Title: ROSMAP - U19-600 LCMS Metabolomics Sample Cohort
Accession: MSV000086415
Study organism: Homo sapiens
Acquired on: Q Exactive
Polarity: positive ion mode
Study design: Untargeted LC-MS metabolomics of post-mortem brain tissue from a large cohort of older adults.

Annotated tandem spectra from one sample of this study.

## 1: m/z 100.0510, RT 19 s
73.0403 [100] [C2H5N2O+]
100.0510 [66] [precursor]
57.0456 [20] [C2H5N2+]
83.0246 [9] [C3H3N2O+]
56.0139 [4] [C2H2NO+]
72.0563 [3]
What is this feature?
C3H6N3O+; most likely C3H5N3O as [M+H]+. No structure assigned.
Chance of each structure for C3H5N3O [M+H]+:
- 16% cyanomethylurea, N#CCNC(N)=O
- 7% 5-amino-1H-imidazol-4-ol, Nc1[nH]cnc1O
- 6% N=C1OC(=N)C1N (in silico)
- 5% 4-amino-1,3-dihydroimidazol-2-one, Nc1c[nH]c(=O)[nH]1
- 5% 2,5-dihydro-1H-1,3,5-triazin-6-one, O=C1NC=NCN1
- 61% none of these

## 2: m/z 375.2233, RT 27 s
86.0970 [100] [C5H12N+]
147.0765 [32] [C5H11N2O3+]
130.0500 [24] [C5H8NO3+]
201.1235 [22] [C9H17N2O3+]
229.1186 [18] [C10H17N2O4+]
263.0876 [16]
148.0605 [13] [C5H10NO4+]
183.1129 [12] [C9H15N2O2+]
84.0451 [11] [C4H6NO+]
129.1025 [9] [C6H13N2O+]
215.1390 [9] [C10H19N2O3+]
245.0768 [9] [C9H13N2O6+]
70.0659 [9] [C4H8N+]
132.0769 [8] [C4H10N3O2+]
72.0815 [8] [C4H10N+]
134.0451 [7] [C4H8NO4+]
243.1338 [7]
69.0706 [6] [C5H9+]
197.1286 [5] [C10H17N2O2+]
87.1004 [5]
129.0661 [5] [C5H9N2O2+]
84.0815 [5] [C5H10N+]
101.0715 [5] [C4H9N2O+]
116.0711 [3]
226.1186 [3]
Best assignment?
C16H31N4O6+; most likely C16H30N4O6 as [M+H]+. No structure assigned.

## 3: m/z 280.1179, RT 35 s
234.1123 [100] [C13H16NO3+]
262.1068 [54]
280.1180 [54] [precursor]
120.0811 [47] [C8H10N+]
149.0233 [31] [C8H5O3+]
132.0808 [30] [C9H10N+]
219.0571 [28]
131.0580 [24]
221.0898 [23]
91.0548 [21] [C7H7+]
137.0458 [19] [C4H9O5+]
216.1018 [16] [C13H14NO2+]
252.9279 [15]
123.0792 [15]
72.0814 [14] [C4H10N+]
156.0809 [13] [C11H10N+]
166.0860 [13] [C9H12NO2+]
85.0291 [13] [C4H5O2+]
185.8768 [13]
174.8829 [12]
130.0656 [12] [C9H8N+]
74.0242 [10] [C2H4NO2+]
51.9030 [8]
51.0520 [8]
What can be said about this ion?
The ion is C14H18NO5+.

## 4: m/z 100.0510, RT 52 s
73.0403 [100] [C2H5N2O+]
100.0510 [64] [precursor]
57.0455 [21] [C2H5N2+]
83.0246 [8] [C3H3N2O+]
72.0563 [5]
56.0139 [4] [C2H2NO+]
What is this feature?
C3H6N3O+; most likely C3H5N3O as [M+H]+. No structure assigned.
Chance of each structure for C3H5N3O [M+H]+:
- 16% cyanomethylurea, N#CCNC(N)=O
- 7% 5-amino-1H-imidazol-4-ol, Nc1[nH]cnc1O
- 6% N=C1OC(=N)C1N (in silico)
- 5% 4-amino-1,3-dihydroimidazol-2-one, Nc1c[nH]c(=O)[nH]1
- 5% 2,5-dihydro-1H-1,3,5-triazin-6-one, O=C1NC=NCN1
- 61% none of these

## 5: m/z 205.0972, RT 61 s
188.0705 [100] [C11H10NO2+]
146.0600 [73] [C9H8NO+]
189.0739 [14]
144.0808 [12] [C10H10N+]
147.0633 [8]
159.0916 [8] [C10H11N2+]
118.0653 [7] [C8H8N+]
132.0808 [4] [C9H10N+]
170.0600 [4]
Annotation?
The ion is C11H13N2O2+. Likely class: Indoles and derivatives.

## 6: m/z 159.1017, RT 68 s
97.0653 [100] [C6H9O+]
113.9640 [53]
141.0910 [41] [C8H13O2+]
128.9509 [18]
131.9743 [17]
132.9696 [13]
55.9352 [11]
81.0705 [11] [C6H9+]
72.9378 [10]
135.9454 [10]
90.9482 [8]
98.0686 [7]
123.0807 [7] [C8H11O+]
95.0860 [7] [C7H11+]
146.9613 [5]
142.0943 [5]
61.0404 [5]
141.9586 [4]
99.0809 [4] [C6H11O+]
107.9508 [4]
55.0186 [3]
116.9748 [3]
150.9800 [3]
Annotation?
C8H15O3+; most likely C8H14O3 as [M+H]+. No structure assigned.

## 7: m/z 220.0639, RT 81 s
174.0585 [100] [C7H12NO2S+]
160.0428 [58] [C6H10NO2S+]
220.0640 [22] [precursor]
132.9695 [22]
149.9961 [18]
131.9855 [18]
160.9641 [16]
90.9772 [15]
114.0375 [15] [C5H8NS+]
88.0762 [13] [C4H10NO+]
116.9748 [11]
177.9673 [10]
175.0617 [9]
56.0503 [8] [C3H6N+]
89.9642 [8] [CNO2S+]
174.9913 [8]
150.9799 [7]
116.0711 [7] [C5H10NO2+]
157.9650 [7]
178.9750 [5]
146.0634 [5] [C6H12NOS+]
193.0017 [4]
175.9754 [4]
167.1067 [4]
143.0703 [4]
114.9593 [4]
198.9964 [4]
119.0164 [3]
87.0144 [3]
111.9689 [3]
66.9439 [3]
177.1223 [3]
Which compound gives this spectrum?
C8H14NO4S+; most likely C8H13NO4S as [M+H]+. No structure assigned. Likely class: Carboxylic acids and derivatives.

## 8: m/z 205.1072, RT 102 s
123.0807 [100] [C8H11O+]
151.0754 [61] [C9H11O2+]
169.0860 [35] [C9H13O3+]
163.0024 [29]
95.0860 [28] [C7H11+]
187.0964 [27] [C9H15O4+]
144.9923 [19]
84.9603 [18]
141.0911 [16] [C8H13O2+]
81.0705 [16] [C6H9+]
90.9482 [16]
177.9671 [14]
79.0549 [11] [C6H7+]
105.0704 [11] [C8H9+]
137.0822 [10] [C5H13O4+]
152.0788 [9]
163.9404 [8]
128.9510 [8]
124.0841 [7]
98.9871 [6]
116.9974 [6]
170.0893 [6]
133.0653 [5] [C9H9O+]
108.0561 [5]
135.0079 [5]
146.9613 [4]
55.9353 [4]
102.9707 [4]
108.9585 [4]
107.0860 [4]
99.0569 [3]
198.1998 [3]
74.0105 [3]
Identity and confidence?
C9H17O5+; most likely C9H16O5 as [M+H]+. No structure assigned.
Chance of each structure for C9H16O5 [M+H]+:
- 11% 4-hydroxynonanedioic acid, O=C(O)CCCCC(O)CCC(=O)O
- 89% none of these

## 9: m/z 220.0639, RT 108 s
174.0584 [100] [C7H12NO2S+]
160.0427 [40] [C6H10NO2S+]
220.0637 [24] [precursor]
114.0375 [16] [C5H8NS+]
132.9696 [12]
131.9858 [7]
90.9772 [7]
160.9645 [7]
175.0617 [7]
174.9915 [7]
89.9642 [6] [CNO2S+]
146.0634 [6] [C6H12NOS+]
184.1049 [6]
88.0762 [6] [C4H10NO+]
193.0019 [5]
116.0709 [5] [C5H10NO2+]
56.0503 [5] [C3H6N+]
149.9960 [4]
119.0163 [4] [C4H7O2S+]
88.0220 [4] [C3H6NS+]
87.0142 [4]
126.0550 [4]
116.9749 [4]
178.9751 [3]
What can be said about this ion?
C8H14NO4S+; most likely C8H13NO4S as [M+H]+. No structure assigned. Likely class: Carboxylic acids and derivatives.
Chance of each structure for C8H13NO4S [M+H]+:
- 16% COC(=O)C(C)N1CSCC1C(=O)O (in silico)
- 84% none of these

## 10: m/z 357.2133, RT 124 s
116.0709 [100] [C5H10NO2+]
143.1180 [70] [C7H15N2O+]
171.1128 [55] [C8H15N2O2+]
187.1078 [34] [C8H15N2O3+]
140.0686 [27]
86.0971 [22] [C5H12N+]
70.0660 [21] [C4H8N+]
197.1284 [13] [C10H17N2O2+]
242.1509 [12] [C11H20N3O3+]
90.9772 [8]
129.1027 [8] [C6H13N2O+]
143.1589 [8]
220.9352 [8]
296.9586 [8]
71.9548 [7]
84.0816 [7] [C5H10N+]
196.1444 [7] [C10H18N3O+]
182.9605 [7]
339.2051 [7]
216.1297 [7]
278.6994 [7]
59.9969 [6]
67.0451 [6]
72.0816 [6] [C4H10N+]
64.9752 [6]
64.9902 [6]
Identity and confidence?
C16H29N4O5+; most likely C16H28N4O5 as [M+H]+. No structure assigned. Likely class: Polypeptides.

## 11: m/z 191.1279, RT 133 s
141.0910 [100] [C8H13O2+]
97.0653 [74] [C6H9O+]
135.0806 [22]
95.0860 [16] [C7H11+]
123.0807 [15] [C8H11O+]
81.0705 [12] [C6H9+]
142.0945 [9]
59.0499 [7] [C3H7O+]
128.0194 [6]
133.1014 [6]
98.0686 [4]
93.0704 [4]
175.1119 [3]
Best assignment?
C9H19O4+; most likely C9H18O4 as [M+H]+. No structure assigned.
Chance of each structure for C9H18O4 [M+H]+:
- 4% 2-(methoxymethyl)-4,6-dimethyloxane-3,5-diol, COCC1OC(C)C(O)C(C)C1O
- 4% methyl (6S)-6,8-dihydroxyoctanoate, COC(=O)CCCCC(O)CCO
- 4% 2-(methoxymethyl)-5,6-dimethyloxane-3,4-diol, COCC1OC(C)C(C)C(O)C1O
- 88% none of these

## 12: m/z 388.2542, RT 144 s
89.0602 [100] [C4H9O2+]
133.0860 [64] [C6H13O3+]
371.2274 [19]
177.1122 [15] [C8H17O4+]
90.0636 [4]
372.2315 [4]
87.0447 [4]
134.0894 [4]
Best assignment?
Best structure, with high confidence: Octaethylene glycol, OCCOCCOCCOCCOCCOCCOCCOCCO (C16H34O9, [M+NH4]+). Likely class: Organooxygen compounds.
Chance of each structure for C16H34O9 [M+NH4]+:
- 90% Octaethylene glycol, OCCOCCOCCOCCOCCOCCOCCOCCO
- 10% none of these

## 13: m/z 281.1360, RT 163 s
281.1359 [100] [precursor]
99.0445 [12] [C5H7O2+]
165.0887 [12] [C8H14NaO2+]
265.1424 [11]
139.0366 [10] [C5H8NaO3+]
135.0806 [6] [C9H11O+]
207.1016 [5] [C12H15O3+]
95.0860 [5] [C7H11+]
119.0859 [5] [C9H11+]
125.0968 [5] [C8H13O+]
95.0497 [5] [C6H7O+]
147.0804 [4] [C10H11O+]
183.1016 [4] [C10H15O3+]
161.0960 [4] [C11H13O+]
123.0807 [4] [C8H11O+]
109.0651 [4] [C7H9O+]
153.0910 [4] [C9H13O2+]
111.0807 [4] [C7H11O+]
121.0649 [4] [C8H9O+]
263.1267 [4] [C13H20NaO4+]
105.0702 [4] [C8H9+]
90.9772 [4]
205.1228 [4] [C13H17O2+]
203.1067 [4] [C13H15O2+]
137.0963 [3] [C9H13O+]
71.0498 [3] [C4H7O+]
127.0753 [3] [C7H11O2+]
245.1167 [3]
181.0855 [3]
137.0598 [3] [C8H9O2+]
91.8872 [3]
151.0751 [3] [C9H11O2+]
149.0966 [3] [C10H13O+]
221.1165 [3] [C11H18NaO3+]
111.0445 [3] [C6H7O2+]
159.1169 [3] [C12H15+]
What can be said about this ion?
The ion is C13H22NaO5+. This ion alone may not settle the call.

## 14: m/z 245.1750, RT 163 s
211.1330 [100] [C12H19O3+]
124.0872 [61]
193.1225 [57] [C12H17O2+]
95.0860 [20] [C7H11+]
123.0807 [17] [C8H11O+]
125.0600 [16] [C7H9O2+]
165.1274 [12] [C11H17O+]
194.1256 [8]
175.1118 [8] [C12H15O+]
125.0963 [7] [C8H13O+]
133.1013 [7] [C10H13+]
81.0704 [7] [C6H9+]
151.1120 [7] [C10H15O+]
147.1170 [7] [C11H15+]
189.0914 [7]
169.0859 [7]
121.0651 [7] [C8H9O+]
212.1364 [7]
109.0652 [6] [C7H9O+]
209.1535 [6] [C13H21O2+]
121.1014 [5] [C9H13+]
71.0499 [5] [C4H7O+]
183.1382 [5] [C11H19O2+]
107.0858 [5] [C8H11+]
85.0654 [5] [C5H9O+]
83.0861 [5] [C6H11+]
101.0603 [4] [C5H9O2+]
99.0445 [4] [C5H7O2+]
83.0222 [4]
113.0599 [4] [C6H9O2+]
115.0758 [4] [C6H11O2+]
167.1069 [4]
229.1438 [4]
119.0856 [4]
109.1016 [4]
99.0809 [4]
Annotation?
C13H25O4+; most likely C13H24O4 as [M+H]+. No structure assigned.

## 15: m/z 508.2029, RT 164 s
185.0810 [100] [C9H13O4+]
127.0392 [42] [C6H7O3+]
145.0497 [37] [C6H9O4+]
103.0394 [31] [C4H7O3+]
85.0290 [31] [C4H5O2+]
153.0548 [15] [C8H9O3+]
275.0918 [15] [C15H15O5+]
251.0918 [13] [C13H15O5+]
295.1329 [12] [C19H19O3+]
277.1224 [12] [C19H17O2+]
293.1017 [12]
253.0862 [11] [C16H13O3+]
186.0842 [11]
163.0602 [10] [C6H11O5+]
227.0918 [9] [C11H15O5+]
97.0289 [8] [C5H5O2+]
247.0813 [8] [C10H15O7+]
209.0810 [7] [C11H13O4+]
109.0286 [6] [C6H5O2+]
99.0445 [6] [C5H7O2+]
211.0753 [5] [C14H11O2+]
313.1434 [5]
237.0917 [5] [C16H13O2+]
169.0497 [4] [C8H9O4+]
167.0706 [3]
154.0623 [3]
252.0949 [3]
128.0426 [3]
276.0952 [3]
86.0970 [3]
Best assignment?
C21H34NO13+; most likely C21H30O13 as [M+NH4]+. No structure assigned. Likely class: Saccharolipids.
Chance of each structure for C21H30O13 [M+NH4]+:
- 22% COc1cc(OC2OC(COC(=O)CC(C)(O)CC(=O)O)C(O)C(O)C2O)cc(OC)c1OC (in silico)
- 78% none of these

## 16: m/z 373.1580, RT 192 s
178.0322 [100] [C9H8NOS+]
72.0815 [14]
373.1581 [12] [precursor]
179.0357 [10]
150.0373 [5] [C8H8NS+]
223.0900 [4] [C11H15N2OS+]
180.0279 [3]
What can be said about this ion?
C20H24N2O3S, seen as [M+H]+. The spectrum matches Desacetyldiltiazem, COc1ccc(C2Sc3ccccc3N(CCN(C)C)C(=O)C2O)cc1 (MSI level 2).

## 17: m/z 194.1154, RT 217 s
194.1159 [100] [precursor]
81.0705 [28] [C6H9+]
93.0705 [24] [C7H9+]
135.0441 [22]
121.1013 [16] [C9H13+]
67.0550 [15] [C5H7+]
107.0859 [14] [C8H11+]
135.1168 [13]
137.0963 [13] [C9H13O+]
89.0602 [12]
149.9615 [10]
130.0167 [10]
95.0859 [10] [C7H11+]
177.1275 [10]
149.1324 [9]
133.1012 [9]
91.0547 [9] [C7H7+]
159.1166 [8]
113.9639 [8]
131.9509 [7]
97.0652 [7] [C6H9O+]
79.0548 [7] [C6H7+]
172.9773 [6]
125.9642 [5]
91.8864 [5]
83.0861 [5] [C6H11+]
119.0857 [4] [C9H11+]
69.0706 [4] [C5H9+]
85.9459 [4]
81.0342 [4] [C5H5O+]
126.9721 [4]
83.0499 [4] [C5H7O+]
58.0660 [4] [C3H8N+]
91.8890 [4]
109.1016 [4] [C8H13+]
121.0651 [4] [C8H9O+]
Best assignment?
The ion is C9H17NNaO2+. This ion alone may not settle the call.

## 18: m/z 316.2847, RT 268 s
83.0862 [100] [C6H11+]
97.1017 [92] [C7H13+]
95.0861 [87] [C7H11+]
69.0706 [78] [C5H9+]
81.0705 [64] [C6H9+]
109.1016 [54] [C8H13+]
245.2265 [51] [C18H29+]
57.0707 [48] [C4H9+]
263.2372 [46] [C18H31O+]
111.1170 [38] [C8H15+]
280.2632 [38]
298.2736 [35]
149.1326 [30] [C11H17+]
55.0551 [28] [C4H7+]
123.1171 [27] [C9H15+]
299.2581 [27] [C18H35O3+]
133.1015 [26] [C10H13+]
67.0550 [24] [C5H7+]
147.1169 [23] [C11H15+]
135.1172 [22] [C10H15+]
119.0856 [22] [C9H11+]
107.0859 [22] [C8H11+]
71.0863 [21] [C5H11+]
85.1018 [21] [C6H13+]
93.0703 [21] [C7H9+]
121.1013 [20] [C9H13+]
161.1325 [19] [C12H17+]
175.1484 [18]
165.1639 [18]
176.9977 [18]
113.0964 [17]
125.1327 [16]
105.0705 [15] [C8H9+]
183.1015 [14]
300.2616 [14]
123.0804 [13] [C8H11O+]
Best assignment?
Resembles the [M+NH4]+ spectrum of Neodihydroprotolichesterinic acid (CC1C(=O)OC(CCCCCCCCCC(C)(C)C)C1C(=O)O, m/z 344.2795); the precursor differs by -CO. So [M+NH4]+ of C18H34O3. The scaffold is a hypothesis.
